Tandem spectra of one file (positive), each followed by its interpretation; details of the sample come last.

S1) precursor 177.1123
177.1133 <204> C8H17O4+ (precursor);
159.0923 <74>;
159.0808 <80>;
159.0654 <60>;
149.0964 <64>;
149.0599 <53>;
149.0236 <209>;
135.0806 <49>;
133.0861 <82> C6H13O3+;
131.0856 <142>;
121.0650 <49>;
117.0693 <47>;
117.0547 <115> C5H9O3+;
115.0755 <129> C6H11O2+;
113.0599 <70> C6H9O2+;
105.0700 <53> C8H9+;
99.0442 <88> C5H7O2+;
93.0700 <56> C7H9+;
91.0543 <60> C7H7+;
89.0599 <999> C4H9O2+;
87.0442 <119> C4H7O2+;
85.0287 <58> C4H5O2+
Result: The ion is C8H17O4+. Estimated probability 1.00. It comes off at 150 s.

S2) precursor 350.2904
350.2874 <141> C18H40NO5+ (precursor);
333.3009 <63>;
333.2639 <60> C18H37O5+;
309.2247 <44>;
199.2058 <67> C13H27O+;
179.0917 <70> C7H15O5+;
151.0967 <534> C6H15O4+;
141.1638 <55> C10H21+;
135.0653 <102> C5H11O4+;
133.0861 <94>;
117.0548 <719> C5H9O3+;
107.0705 <46> C4H11O3+;
103.0755 <60> C5H11O2+;
103.0390 <53> C4H7O3+;
99.1170 <76> C7H15+;
89.0599 <470>;
85.1014 <999> C6H13+
Result: Ion C18H40NO5+, likely [M+NH4]+ of C18H36O5; structure open. Estimated probability 0.94. It comes off at 667 s.
Chance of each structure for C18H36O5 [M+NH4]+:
  CCCCCCCCCCCOCCOCCOCC(=O)OC (in silico) (0.08)
  CCCCCCCCCCCOCCOCCOCCOC=O (in silico) (0.04)
  other (0.88)

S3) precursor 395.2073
395.2073 <937> C21H31O7+ (precursor);
378.2003 <744>;
377.1961 <937> C21H29O6+;
360.1890 <653>;
349.2019 <787> C20H29O5+;
331.1911 <749> C20H27O4+;
317.1752 <701> C19H25O4+;
303.1599 <659> C18H23O4+;
299.1646 <638> C19H23O3+;
285.1490 <740> C18H21O3+;
271.1697 <625> C18H23O2+;
257.1544 <627> C17H21O2+;
249.1482 <576> C15H21O3+;
231.1385 <661> C15H19O2+;
217.1229 <846> C14H17O2+;
175.1119 <719> C12H15O+;
171.1171 <999> C13H15+;
165.0912 <881> C10H13O2+;
159.1171 <528> C12H15+;
157.1014 <609> C12H13+;
147.1170 <594> C11H15+;
147.0807 <582> C10H11O+;
145.1013 <638> C11H13+;
135.0805 <525> C9H11O+;
133.1014 <941> C10H13+;
123.0805 <642> C8H11O+;
121.1013 <963> C9H13+;
119.0857 <790> C9H11+;
109.0650 <689> C7H9O+;
107.0857 <775> C8H11+;
105.0700 <688> C8H9+;
95.0856 <623> C7H11+;
95.0493 <584> C6H7O+;
93.0700 <595> C7H9+;
83.0494 <525> C5H7O+;
81.0702 <689> C6H9+
Result: Ion C21H31O7+, likely [M+H]+ of C21H30O7; structure open. Estimated probability 0.96. It comes off at 492 s.

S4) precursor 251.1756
251.1756 <999> C14H23N2O2+ (precursor);
234.1127 <57>;
233.1652 <566> C14H21N2O+;
206.1178 <34> C12H16NO2+;
205.1703 <130> C13H21N2+;
117.0547 <28>;
101.0598 <37> C5H9O2+
Result: Ion C14H23N2O2+, likely [M+H]+ of C14H22N2O2; structure open. Estimated probability 0.94. It comes off at 250 s.

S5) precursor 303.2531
135.0654 <233> C5H11O4+;
117.0547 <999> C5H9O3+;
103.0391 <519> C4H7O3+;
85.1013 <52> C6H13+
Result: Ion C17H35O4+, likely [M+H]+ of C17H34O4; structure open. Estimated probability 0.98. It comes off at 678 s.

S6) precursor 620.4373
603.4103 <184> C32H59O10+;
571.3027 <137>;
551.0220 <220>;
536.9707 <129>;
480.9614 <174>;
479.2567 <351>;
462.9513 <290>;
447.2298 <193>;
419.2358 <241>;
387.2106 <202>;
386.2043 <121>;
359.2158 <150>;
277.2171 <538> C18H29O2+;
233.1903 <357> C16H25O+;
177.1125 <211> C8H17O4+;
167.0557 <159> C5H11O6+;
165.0913 <284> C10H13O2+;
163.1123 <133> C11H15O+;
159.1169 <114> C12H15+;
149.0963 <203> C10H13O+;
147.0807 <242> C10H11O+;
145.1011 <114> C11H13+;
133.0862 <792> C6H13O3+;
125.0960 <118> C8H13O+;
123.0805 <159> C8H11O+;
121.0650 <358> C8H9O+;
119.0860 <120> C9H11+;
109.1014 <121> C8H13+;
109.0652 <123> C7H9O+;
107.0857 <197> C8H11+;
95.0857 <158> C7H11+;
95.0494 <129> C6H7O+;
93.0701 <165> C7H9+;
91.0579 <349>;
89.0599 <999> C4H9O2+;
87.0443 <254> C4H7O2+
Result: The ion is C32H62NO10+. Estimated probability 1.00. It comes off at 628 s.

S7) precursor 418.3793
376.3692 <999> C24H46N3+;
349.3586 <88> C23H45N2+;
201.1122 <118>;
129.0547 <58>;
111.0443 <51>;
99.0553 <47> C4H7N2O+;
81.0450 <159> C4H5N2+
Result: Ion C26H48N3O+, likely [M+H]+ of C26H47N3O; structure open. Estimated probability 0.75. It comes off at 748 s.

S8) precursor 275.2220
135.0653 <208> C5H11O4+;
117.0547 <999> C5H9O3+;
103.0391 <471> C4H7O3+;
85.1014 <63> C6H13+
Result: Ion C15H31O4+, likely [M+H]+ of C15H30O4; structure open. Estimated probability 0.99. It comes off at 656 s.

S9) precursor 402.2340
385.1509 <53>;
385.1140 <61>;
367.1407 <147>;
367.1032 <162>;
349.1297 <152>;
349.0923 <103>;
339.1086 <87>;
331.1187 <90>;
321.1343 <88>;
321.0977 <106>;
303.1236 <103>;
303.0872 <67>;
285.1129 <53>;
275.1284 <46>;
275.0925 <60>;
257.1179 <45>;
247.0966 <42>;
239.1492 <999> C10H23O6+;
231.1017 <41>;
195.1228 <42> C8H19O5+;
177.1125 <60> C8H17O4+;
133.0860 <419> C6H13O3+;
89.0598 <500> C4H9O2+;
75.0444 <68> C3H7O2+
Result: Ion C16H36NO10+, likely [M+NH4]+ of C16H32O10; structure open. Estimated probability 0.97. It comes off at 185 s.

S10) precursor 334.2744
334.2739 <999> C21H36NO2+ (precursor);
317.1978 <67>;
317.1726 <60>;
316.1978 <34>;
299.1880 <221>;
281.1754 <230>;
271.1693 <45>;
222.1492 <92> C13H20NO2+;
171.1380 <552> C10H19O2+;
153.1275 <609> C10H17O+;
147.0652 <521>;
135.1169 <359> C10H15+;
135.0806 <67> C9H11O+;
129.0546 <693>;
111.0805 <32> C7H11O+;
111.0441 <774> C6H7O2+;
109.1012 <53> C8H13+;
107.0855 <87> C8H11+;
101.0598 <578> C5H9O2+;
97.0649 <95> C6H9O+;
95.0856 <77> C7H11+;
93.0699 <72> C7H9+;
88.0757 <39> C4H10NO+;
83.0493 <127> C5H7O+;
81.0701 <58> C6H9+
Result: Ion C21H36NO2+, likely [M+H]+ of C21H35NO2; structure open. Class: Benzene and substituted derivatives. Estimated probability 0.90. It comes off at 517 s.

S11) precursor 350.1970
350.1969 <999> C19H28NO5+ (precursor);
332.1581 <67>;
332.1202 <37>;
204.0870 <106> C8H14NO5+;
188.0920 <30> C8H14NO4+;
186.0765 <82> C8H12NO4+;
174.1124 <39> C8H16NO3+;
174.0762 <27> C7H12NO4+;
170.0816 <87> C8H12NO3+;
168.0658 <75> C8H10NO3+;
156.0657 <27> C7H10NO3+;
153.0547 <30> C8H9O3+;
152.0708 <53> C8H10NO2+;
144.0654 <55> C6H10NO3+;
142.0863 <27> C7H12NO2+;
138.0551 <241> C7H8NO2+;
135.0443 <27> C8H7O2+;
134.0602 <31> C8H8NO+;
128.0707 <51> C6H10NO2+;
127.0391 <26> C6H7O3+;
126.0552 <149> C6H8NO2+;
124.0758 <32> C7H10NO+;
114.0550 <31> C5H8NO2+;
111.0442 <97> C6H7O2+;
110.0602 <55> C6H8NO+;
101.0602 <43> C5H9O2+;
99.0443 <30> C5H7O2+;
98.0603 <52> C5H8NO+;
97.0287 <61> C5H5O2+;
96.0445 <32> C5H6NO+;
87.0442 <48> C4H7O2+;
86.0602 <31> C4H8NO+;
85.0287 <67> C4H5O2+;
84.0449 <74> C4H6NO+;
83.0494 <39> C5H7O+;
75.0445 <31> C3H7O2+
Result: Best ion formula, uncertain: C19H28NO5+. Estimated probability 0.56. It comes off at 54 s.

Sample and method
Source given for the study: environmental samples
MS platform: Q Exactive
Study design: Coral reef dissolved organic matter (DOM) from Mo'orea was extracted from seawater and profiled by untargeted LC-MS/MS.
Method: Q Exactive LC-MS/MS, PPL extract
Setting: coral reef, Mo'orea
Material: seawater DOM (PPL extract)
Project: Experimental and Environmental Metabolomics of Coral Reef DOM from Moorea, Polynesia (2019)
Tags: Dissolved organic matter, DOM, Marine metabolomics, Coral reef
